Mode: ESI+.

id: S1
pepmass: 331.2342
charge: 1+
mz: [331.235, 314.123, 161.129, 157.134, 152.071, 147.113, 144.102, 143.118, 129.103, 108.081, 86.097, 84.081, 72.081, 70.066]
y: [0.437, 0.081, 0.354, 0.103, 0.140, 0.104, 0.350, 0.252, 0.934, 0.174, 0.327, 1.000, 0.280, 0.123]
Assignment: Likely formula C15H30N4O4 ([M+H]+, ion C15H31N4O4+). tR 1.2 min.
Assigned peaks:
- 331.235 C15H31N4O4+ (precursor)
- 161.129 C7H17N2O2+
- 157.134 C8H17N2O+
- 152.071 C8H10NO2+
- 147.113 C6H15N2O2+
- 144.102 C7H14NO2+
- 143.118 C7H15N2O+
- 129.103 C6H13N2O+
- 108.081 C7H10N+
- 86.097 C5H12N+
- 84.081 C5H10N+
- 72.081 C4H10N+
- 70.066 C4H8N+

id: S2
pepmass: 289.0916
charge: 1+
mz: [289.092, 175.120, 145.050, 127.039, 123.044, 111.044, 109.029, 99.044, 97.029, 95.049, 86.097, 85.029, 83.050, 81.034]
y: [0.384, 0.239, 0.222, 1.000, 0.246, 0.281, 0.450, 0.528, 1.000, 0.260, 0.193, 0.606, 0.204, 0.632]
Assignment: Formula only (level 4): C12H16O8, [M+H]+. tR 1.2 min.
Assigned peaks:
- 289.092 C12H17O8+ (precursor)
- 145.050 C6H9O4+
- 127.039 C6H7O3+
- 123.044 C7H7O2+
- 111.044 C6H7O2+
- 109.029 C6H5O2+
- 99.044 C5H7O2+
- 97.029 C5H5O2+
- 95.049 C6H7O+
- 85.029 C4H5O2+
- 83.050 C5H7O+
- 81.034 C5H5O+

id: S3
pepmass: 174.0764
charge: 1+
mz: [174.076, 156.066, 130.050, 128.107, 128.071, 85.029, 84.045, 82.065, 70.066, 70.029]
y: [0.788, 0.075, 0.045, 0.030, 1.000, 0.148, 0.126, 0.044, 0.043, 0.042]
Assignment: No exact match. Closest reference: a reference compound, CCCNC(CCC(=O)O)C(=O)O ([M+H]+ 190.1074), shifted by -16.0313 (-CH4). Formula C7H11NO4, [M+H]+. The link is tentative. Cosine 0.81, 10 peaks. tR 1.1 min.
Assigned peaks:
- 174.076 C7H12NO4+ (precursor)
- 156.066 C7H10NO3+ loss of H2O
- 130.050 C5H8NO3+ loss of C2H4O
- 128.071 C6H10NO2+ loss of CH2O2
- 85.029 C4H5O2+ loss of C3H7NO2
- 84.045 C4H6NO+ loss of C3H6O3
- 82.065 C5H8N+ loss of C2H4O4

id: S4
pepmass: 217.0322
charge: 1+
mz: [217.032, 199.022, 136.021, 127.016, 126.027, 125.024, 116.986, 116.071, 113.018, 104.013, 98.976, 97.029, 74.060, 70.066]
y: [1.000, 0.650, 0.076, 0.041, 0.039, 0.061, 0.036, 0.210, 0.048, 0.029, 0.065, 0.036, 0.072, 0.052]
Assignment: Likely formula C6H10O7 ([M+Na]+, ion C6H10NaO7+). tR 1.6 min.
Assigned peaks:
- 217.032 C6H10NaO7+ (precursor)
- 199.022 C6H8NaO6+ loss of H2O
- 125.024 C6H5O3+ loss of H5NaO4
- 97.029 C5H5O2+
Chance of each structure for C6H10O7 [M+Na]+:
- 2,3,4,5-tetrahydroxy-6-oxohexanoic acid, O=CC(O)C(O)C(O)C(O)C(=O)O, p=0.19
- 3,4,5,6,7-pentahydroxyoxepan-2-one, O=C1OC(O)C(O)C(O)C(O)C1O, p=0.09
- Glucuronic acid, O=C(O)C1OC(O)C(O)C(O)C1O, p=0.08
- 6-(dioxiran-3-yl)oxane-2,3,4,5-tetrol, OC1OC(C2OO2)C(O)C(O)C1O, p=0.04
- none of these, p=0.60

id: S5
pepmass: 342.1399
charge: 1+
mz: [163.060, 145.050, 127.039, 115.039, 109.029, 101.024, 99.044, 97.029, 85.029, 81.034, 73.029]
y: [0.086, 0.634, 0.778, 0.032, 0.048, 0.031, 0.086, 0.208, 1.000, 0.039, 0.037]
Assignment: Likely formula C12H20O10 ([M+NH4]+, ion C12H24NO10+). tR 1.2 min.
Assigned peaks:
- 163.060 C6H11O5+
- 145.050 C6H9O4+
- 127.039 C6H7O3+
- 109.029 C6H5O2+
- 99.044 C5H7O2+
- 97.029 C5H5O2+
- 85.029 C4H5O2+
Chance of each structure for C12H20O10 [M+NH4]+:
- bis-fructose 2',1:2,1'-dianhydride, OCC1OC2(COC3(CO2)OC(CO)C(O)C3O)C(O)C1O, p=0.11
- OCC1OC(O)C(O)C(O)C1OC1OC2COC(C2O)C1O, p=0.10
- OCC1OC2OCC3(OCC(O)C(O)C3O)OC2C(O)C1O, p=0.10
- OCC1OC2OC3C(OC(CO)C(O)C3O)OC2C(O)C1O, p=0.10
- OCC1OC2OCC3(OC(CO)C(O)C3O)OC2C(O)C1O, p=0.09
- none of these, p=0.50

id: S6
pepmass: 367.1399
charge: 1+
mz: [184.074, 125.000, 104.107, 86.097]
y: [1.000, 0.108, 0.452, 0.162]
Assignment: Ion formula C10H29N2O8P2+; adduct and structure open. This ion alone may not settle the call. tR 1.1 min.
Assigned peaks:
- 184.074 C5H15NO4P+
- 125.000 C2H6O4P+
- 104.107 C5H14NO+
- 86.097 C5H12N+

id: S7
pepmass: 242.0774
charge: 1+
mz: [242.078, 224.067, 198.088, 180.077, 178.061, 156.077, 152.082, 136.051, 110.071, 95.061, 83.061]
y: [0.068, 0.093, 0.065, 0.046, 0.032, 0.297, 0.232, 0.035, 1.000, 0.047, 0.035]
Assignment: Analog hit: N-Acetylhistidine | CC(=O)NC(Cc1cnc[nH]1)C(=O)O | [M+H]+ | delta +43.9898 | +CO2. Ion C9H12N3O5+, neutral C9H11N3O5. Reads as a carboxyl group added. The formula is firmer than the structure. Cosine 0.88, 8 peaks. tR 1.5 min.
Assigned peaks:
- 242.078 C9H12N3O5+ (precursor)
- 224.067 C9H10N3O4+ loss of H2O
- 198.088 C8H12N3O3+ loss of CO2
- 180.077 C8H10N3O2+ loss of CH2O3
- 178.061 C8H8N3O2+ loss of CH2O2 + H2O
- 156.077 C6H10N3O2+ loss of C3H2O3
- 152.082 C7H10N3O+ loss of C2H2O4
- 110.071 C5H8N3+
- 95.061 C5H7N2+
- 83.061 C4H7N2+

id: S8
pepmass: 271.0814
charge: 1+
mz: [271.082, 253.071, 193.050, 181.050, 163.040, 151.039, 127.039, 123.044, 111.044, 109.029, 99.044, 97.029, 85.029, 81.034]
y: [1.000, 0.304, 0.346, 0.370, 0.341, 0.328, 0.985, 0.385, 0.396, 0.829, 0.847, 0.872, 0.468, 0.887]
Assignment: Ion formula C12H15O7+; adduct and structure open. tR 1.2 min.
Assigned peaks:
- 271.082 C12H15O7+ (precursor)
- 253.071 C12H13O6+ loss of H2O
- 193.050 C10H9O4+ loss of C2H6O3
- 181.050 C9H9O4+ loss of C3H6O3
- 163.040 C9H7O3+
- 151.039 C8H7O3+
- 127.039 C6H7O3+
- 123.044 C7H7O2+
- 111.044 C6H7O2+
- 109.029 C6H5O2+
- 99.044 C5H7O2+
- 97.029 C5H5O2+
- 85.029 C4H5O2+
- 81.034 C5H5O+

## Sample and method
Species: Solanum lycopersicum
Acquired on: Q Exactive
Preparation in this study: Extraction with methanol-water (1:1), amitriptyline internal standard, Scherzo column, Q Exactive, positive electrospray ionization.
Sample: material: Mesocarp; extract: methanol-water (1:1); method: Scherzo column, positive ESI, Q Exactive
Dataset: Tomato Endophyte Positive Mode
